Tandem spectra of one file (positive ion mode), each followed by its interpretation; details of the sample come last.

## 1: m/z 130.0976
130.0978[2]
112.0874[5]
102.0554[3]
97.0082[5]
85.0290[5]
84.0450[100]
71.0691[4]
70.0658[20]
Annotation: The ion is C5H12N3O+. Confidence 0.98. Elutes at 188 s.
Structure candidates for C5H11N3O [M+H]+, most likely first: 4-guanidinobutanal, N=C(N)NCCCC=O (0.24) | 2-hydroxypyrrolidine-1-carboximidamide, N=C(N)N1CCCC1O (0.04) | something else (0.72)

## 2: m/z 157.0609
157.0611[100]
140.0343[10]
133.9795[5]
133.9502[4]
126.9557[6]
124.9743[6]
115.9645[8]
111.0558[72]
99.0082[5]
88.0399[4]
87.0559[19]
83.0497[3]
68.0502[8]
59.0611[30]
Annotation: The ion is C6H9N2O3+. Confidence 0.99. Elutes at 193 s.

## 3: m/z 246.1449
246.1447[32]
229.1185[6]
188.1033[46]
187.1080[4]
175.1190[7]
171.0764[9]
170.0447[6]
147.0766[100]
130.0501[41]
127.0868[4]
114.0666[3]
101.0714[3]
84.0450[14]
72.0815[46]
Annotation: Likely formula C10H19N3O4 ([M+H]+, ion C10H20N3O4+). Class: Carboxylic acids and derivatives. Confidence 0.96. Elutes at 193 s.
Structure candidates for C10H19N3O4 [M+H]+, most likely first: H-Val-Gln-OH, CC(C)C(N)C(=O)NC(CCC(N)=O)C(=O)O (0.61) | something else (0.39)

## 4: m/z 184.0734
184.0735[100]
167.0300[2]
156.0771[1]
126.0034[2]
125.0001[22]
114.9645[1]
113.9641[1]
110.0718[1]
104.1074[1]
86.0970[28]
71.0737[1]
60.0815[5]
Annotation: The ion is C5H15NO4P+. Confidence 1.00. Elutes at 195 s.

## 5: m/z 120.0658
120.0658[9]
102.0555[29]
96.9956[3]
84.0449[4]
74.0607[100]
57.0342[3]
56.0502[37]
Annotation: The ion is C4H10NO3+. Class: Carboxylic acids and derivatives. Confidence 1.00. Elutes at 195 s.

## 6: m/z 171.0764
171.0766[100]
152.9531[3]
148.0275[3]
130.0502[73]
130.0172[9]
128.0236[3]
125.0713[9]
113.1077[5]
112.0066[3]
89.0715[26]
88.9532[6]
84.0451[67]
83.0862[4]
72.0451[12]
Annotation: The ion is C7H11N2O3+. Class: Carboxylic acids and derivatives. Possibly formed in the source. Confidence 1.00. Elutes at 196 s.

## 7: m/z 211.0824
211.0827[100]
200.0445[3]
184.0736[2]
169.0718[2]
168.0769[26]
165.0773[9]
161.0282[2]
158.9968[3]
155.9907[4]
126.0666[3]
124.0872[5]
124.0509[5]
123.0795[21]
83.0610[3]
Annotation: The ion is C8H11N4O3+. Confidence 0.98. Elutes at 196 s.

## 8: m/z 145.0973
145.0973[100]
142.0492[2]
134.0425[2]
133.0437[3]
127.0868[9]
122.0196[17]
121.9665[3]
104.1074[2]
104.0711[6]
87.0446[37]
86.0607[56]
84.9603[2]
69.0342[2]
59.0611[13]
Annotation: Likely formula C6H12N2O2 ([M+H]+, ion C6H13N2O2+). Class: Carboxylic acids and derivatives. Confidence 0.98. Elutes at 197 s.
Structure candidates for C6H12N2O2 [M+H]+, most likely first: CC(N)=NCCCC(=O)O (in silico) (0.12) | something else (0.88)

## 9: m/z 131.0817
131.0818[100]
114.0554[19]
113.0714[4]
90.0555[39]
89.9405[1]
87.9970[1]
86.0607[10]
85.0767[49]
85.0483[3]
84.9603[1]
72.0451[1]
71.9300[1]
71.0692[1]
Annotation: The ion is C5H11N2O2+. Class: Carboxylic acids and derivatives. Confidence 1.00. Elutes at 198 s.

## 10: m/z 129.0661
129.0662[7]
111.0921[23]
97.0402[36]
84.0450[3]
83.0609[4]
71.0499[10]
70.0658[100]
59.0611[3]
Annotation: The ion is C5H9N2O2+. Confidence 0.99. Elutes at 200 s.

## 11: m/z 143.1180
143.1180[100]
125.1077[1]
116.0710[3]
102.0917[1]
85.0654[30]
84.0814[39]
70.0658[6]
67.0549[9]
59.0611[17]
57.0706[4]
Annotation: The ion is C7H15N2O+. Confidence 1.00. Elutes at 201 s.

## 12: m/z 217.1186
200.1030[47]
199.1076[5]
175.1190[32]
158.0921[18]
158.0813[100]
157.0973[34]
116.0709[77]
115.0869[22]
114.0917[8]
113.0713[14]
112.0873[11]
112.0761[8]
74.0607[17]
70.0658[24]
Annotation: Likely formula C9H16N2O4 ([M+H]+, ion C9H17N2O4+). Class: Carboxylic acids and derivatives. Confidence 0.95. Elutes at 202 s.
Structure candidates for C9H16N2O4 [M+H]+, most likely first: 2,5-Bis(acetylamino)pentanoic acid, CC(=O)NCCCC(NC(C)=O)C(=O)O (0.12) | 5-amino-2-(diacetylamino)pentanoic acid, CC(=O)N(C(C)=O)C(CCCN)C(=O)O (0.04) | something else (0.84)

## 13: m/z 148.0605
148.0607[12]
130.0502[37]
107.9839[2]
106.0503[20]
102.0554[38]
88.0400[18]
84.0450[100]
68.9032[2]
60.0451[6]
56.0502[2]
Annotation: The ion is C5H10NO4+. Class: Carboxylic acids and derivatives. Possibly formed in the source. Confidence 1.00. Elutes at 202 s.

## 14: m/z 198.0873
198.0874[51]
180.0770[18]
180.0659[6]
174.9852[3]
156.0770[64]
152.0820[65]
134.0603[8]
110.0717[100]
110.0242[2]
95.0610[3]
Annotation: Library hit: N-Acetylhistidine; C8H11N3O3; [M+H]+; CC(=O)NC(Cc1c[nH]cn1)C(=O)O. Compound class: Organic acids and derivatives / Carboxylic acids and derivatives. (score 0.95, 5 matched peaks). Elutes at 202 s.

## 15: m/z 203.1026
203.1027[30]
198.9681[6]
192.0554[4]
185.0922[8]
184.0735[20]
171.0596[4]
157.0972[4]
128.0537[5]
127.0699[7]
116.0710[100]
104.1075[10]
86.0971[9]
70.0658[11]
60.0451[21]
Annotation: Likely formula C8H14N2O4 ([M+H]+, ion C8H15N2O4+). Class: Carboxylic acids and derivatives. Confidence 0.96. Elutes at 203 s.
Structure candidates for C8H14N2O4 [M+H]+, most likely first: Ser-Pro, NC(CO)C(=O)N1CCCC1C(=O)O (0.38) | O=C(O)C1CCCN1C(=O)CNCO (in silico) (0.06) | something else (0.56)

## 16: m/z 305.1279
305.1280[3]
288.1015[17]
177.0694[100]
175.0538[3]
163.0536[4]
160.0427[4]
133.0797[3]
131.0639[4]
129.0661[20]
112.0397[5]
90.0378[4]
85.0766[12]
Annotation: Likely formula C11H20N4O4S ([M+H]+, ion C11H21N4O4S+). Class: Carboxylic acids and derivatives. Confidence 0.74. Elutes at 204 s.

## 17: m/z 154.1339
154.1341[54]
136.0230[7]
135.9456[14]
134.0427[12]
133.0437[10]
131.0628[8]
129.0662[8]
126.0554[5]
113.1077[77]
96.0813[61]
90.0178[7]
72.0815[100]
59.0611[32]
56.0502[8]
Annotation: The ion is C8H16N3+. Confidence 1.00. Elutes at 204 s.

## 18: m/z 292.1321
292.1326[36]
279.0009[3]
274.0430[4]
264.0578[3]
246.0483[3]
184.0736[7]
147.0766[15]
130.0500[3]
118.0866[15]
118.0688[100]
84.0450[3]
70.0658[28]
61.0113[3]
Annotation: Likely formula C11H21N3O4S ([M+H]+, ion C11H22N3O4S+). Class: Carboxylic acids and derivatives. Confidence 0.94. Elutes at 205 s.
Structure candidates for C11H21N3O4S [M+H]+, most likely first: CNC(CCSC)C(=O)NC(CCC(N)=O)C(=O)O (in silico) (0.22) | something else (0.78)

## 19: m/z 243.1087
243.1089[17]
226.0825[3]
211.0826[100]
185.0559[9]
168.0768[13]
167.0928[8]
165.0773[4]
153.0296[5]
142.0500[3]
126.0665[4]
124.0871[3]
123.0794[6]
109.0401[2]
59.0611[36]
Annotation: The ion is C9H15N4O4+. Confidence 0.99. Elutes at 206 s.

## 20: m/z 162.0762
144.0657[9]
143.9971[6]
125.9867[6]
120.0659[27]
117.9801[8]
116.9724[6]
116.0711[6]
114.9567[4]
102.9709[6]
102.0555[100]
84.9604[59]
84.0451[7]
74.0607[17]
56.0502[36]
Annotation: Likely formula C6H11NO4 ([M+H]+, ion C6H12NO4+). Class: Carboxylic acids and derivatives. Confidence 0.99. Elutes at 208 s.
Structure candidates for C6H11NO4 [M+H]+, most likely first: N-acetyl-threonine, CC(=O)NC(C(=O)O)C(C)O (0.15) | O-acetyl-threonine, CC(=O)OC(C)C(N)C(=O)O (0.05) | something else (0.80)

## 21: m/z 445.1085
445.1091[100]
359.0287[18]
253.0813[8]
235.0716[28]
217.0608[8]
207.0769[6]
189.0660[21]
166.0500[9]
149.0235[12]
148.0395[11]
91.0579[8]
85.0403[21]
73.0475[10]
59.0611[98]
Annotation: Level 4: C17H20N2O12 | [M+H]+. Elutes at 208 s.

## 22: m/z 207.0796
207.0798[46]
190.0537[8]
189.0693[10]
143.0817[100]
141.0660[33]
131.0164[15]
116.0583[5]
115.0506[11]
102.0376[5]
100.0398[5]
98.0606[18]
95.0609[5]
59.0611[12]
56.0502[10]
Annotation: Likely formula C7H14N2O3S ([M+H]+, ion C7H15N2O3S+). Class: Carboxylic acids and derivatives. Confidence 0.94. Elutes at 208 s.

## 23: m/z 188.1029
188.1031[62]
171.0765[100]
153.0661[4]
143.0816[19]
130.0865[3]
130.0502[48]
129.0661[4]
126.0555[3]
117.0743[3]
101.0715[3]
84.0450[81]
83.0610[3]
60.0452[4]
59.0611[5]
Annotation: Likely formula C7H13N3O3 ([M+H]+, ion C7H14N3O3+). Class: Carboxylic acids and derivatives. Confidence 0.95. Elutes at 209 s.
Structure candidates for C7H13N3O3 [M+H]+, most likely first: CC(=N)NC(=O)CCC(N)C(=O)O (in silico) (0.13) | CC(=O)NC(CCC(=N)N)C(=O)O (in silico) (0.05) | 5-amino-2-(1-aminoethylideneamino)-5-oxopentanoic acid, CC(N)=NC(CCC(N)=O)C(=O)O (0.05) | something else (0.77)

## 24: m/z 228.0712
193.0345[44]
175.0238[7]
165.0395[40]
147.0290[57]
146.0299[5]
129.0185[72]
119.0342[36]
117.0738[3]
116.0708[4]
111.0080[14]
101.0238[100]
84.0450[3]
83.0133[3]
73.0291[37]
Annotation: Likely formula C6H10O8 ([M+NH4]+, ion C6H14NO8+). Confidence 1.00. Elutes at 211 s.
Structure candidates for C6H10O8 [M+NH4]+, most likely first: 5-formyloxy-2,3,4,5-tetrahydroxypentanoic acid, O=COC(O)C(O)C(O)C(O)C(=O)O (0.14) | Mucic acid, O=C(O)C(O)C(O)C(O)C(O)C(=O)O (0.05) | something else (0.81)

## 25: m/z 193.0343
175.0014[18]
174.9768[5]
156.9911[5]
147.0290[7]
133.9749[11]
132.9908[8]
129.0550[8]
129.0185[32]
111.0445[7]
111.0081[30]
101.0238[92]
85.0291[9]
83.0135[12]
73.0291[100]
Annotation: The ion is C6H9O7+. Confidence 1.00. Elutes at 212 s.

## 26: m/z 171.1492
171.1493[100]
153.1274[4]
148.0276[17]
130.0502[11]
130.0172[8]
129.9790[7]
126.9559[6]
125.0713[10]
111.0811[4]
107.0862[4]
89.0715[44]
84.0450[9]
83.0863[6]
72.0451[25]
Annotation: Likely formula C9H18N2O ([M+H]+, ion C9H19N2O+). Confidence 0.98. Elutes at 212 s.

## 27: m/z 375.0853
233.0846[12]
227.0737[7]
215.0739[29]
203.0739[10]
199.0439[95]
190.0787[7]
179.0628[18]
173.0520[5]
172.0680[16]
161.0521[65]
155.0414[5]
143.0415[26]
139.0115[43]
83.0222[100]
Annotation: No confident match or formula. Elutes at 214 s.

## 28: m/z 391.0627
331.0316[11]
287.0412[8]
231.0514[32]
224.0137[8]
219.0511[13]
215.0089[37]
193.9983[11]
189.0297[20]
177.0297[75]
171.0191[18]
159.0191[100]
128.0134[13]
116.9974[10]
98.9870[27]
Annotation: Not annotated. Elutes at 214 s.

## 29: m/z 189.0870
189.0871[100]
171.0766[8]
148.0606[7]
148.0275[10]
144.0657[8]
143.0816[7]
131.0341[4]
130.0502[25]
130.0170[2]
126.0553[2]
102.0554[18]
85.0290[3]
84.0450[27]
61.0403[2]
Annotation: Likely formula C7H12N2O4 ([M+H]+, ion C7H13N2O4+). Class: Carboxylic acids and derivatives. Confidence 0.96. Elutes at 215 s.
Structure candidates for C7H12N2O4 [M+H]+, most likely first: 2-(1-aminoethylideneamino)pentanedioic acid, CC(N)=NC(CCC(=O)O)C(=O)O (0.44) | 2-(ethyldiazenyl)pentanedioic acid, CCN=NC(CCC(=O)O)C(=O)O (0.06) | 2-(methyliminomethylamino)pentanedioic acid, CN=CNC(CCC(=O)O)C(=O)O (0.05) | something else (0.45)

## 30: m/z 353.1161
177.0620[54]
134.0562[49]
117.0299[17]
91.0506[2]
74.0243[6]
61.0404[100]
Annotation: The ion is C8H17N8O8+. Class: Carboxylic acids and derivatives. Confidence 0.98. Elutes at 215 s.

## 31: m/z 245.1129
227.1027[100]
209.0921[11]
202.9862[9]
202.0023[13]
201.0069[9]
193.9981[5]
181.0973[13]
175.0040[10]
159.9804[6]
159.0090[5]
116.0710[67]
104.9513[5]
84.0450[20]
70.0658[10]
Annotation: The ion is C10H17N2O5+. Another ion of the same compound would help confirm this. Confidence 0.96. Elutes at 216 s.

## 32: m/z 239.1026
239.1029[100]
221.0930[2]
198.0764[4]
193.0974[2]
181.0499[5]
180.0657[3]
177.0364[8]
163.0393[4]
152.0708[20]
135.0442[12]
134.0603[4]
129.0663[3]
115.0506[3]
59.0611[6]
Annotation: Likely formula C11H14N2O4 ([M+H]+, ion C11H15N2O4+). Class: Carboxylic acids and derivatives. Confidence 0.92. Elutes at 217 s.

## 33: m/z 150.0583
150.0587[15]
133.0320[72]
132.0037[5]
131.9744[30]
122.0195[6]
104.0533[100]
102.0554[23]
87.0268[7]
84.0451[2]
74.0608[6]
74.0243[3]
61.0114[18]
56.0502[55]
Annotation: Level 2: Methionine | C5H11NO2S | [M+H]+ | CSCCC(N)C(=O)O Regioisomers cannot be ruled out by MS2. (Organic acids and derivatives / Carboxylic acids and derivatives). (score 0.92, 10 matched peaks). Elutes at 218 s.

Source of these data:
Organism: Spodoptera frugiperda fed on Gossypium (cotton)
MS platform: Q Exactive
Preparation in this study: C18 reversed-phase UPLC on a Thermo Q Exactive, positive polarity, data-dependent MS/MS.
Material: larval midgut content
Method: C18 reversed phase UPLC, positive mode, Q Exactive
Title: Massive Cotton pos gutcontent faeces
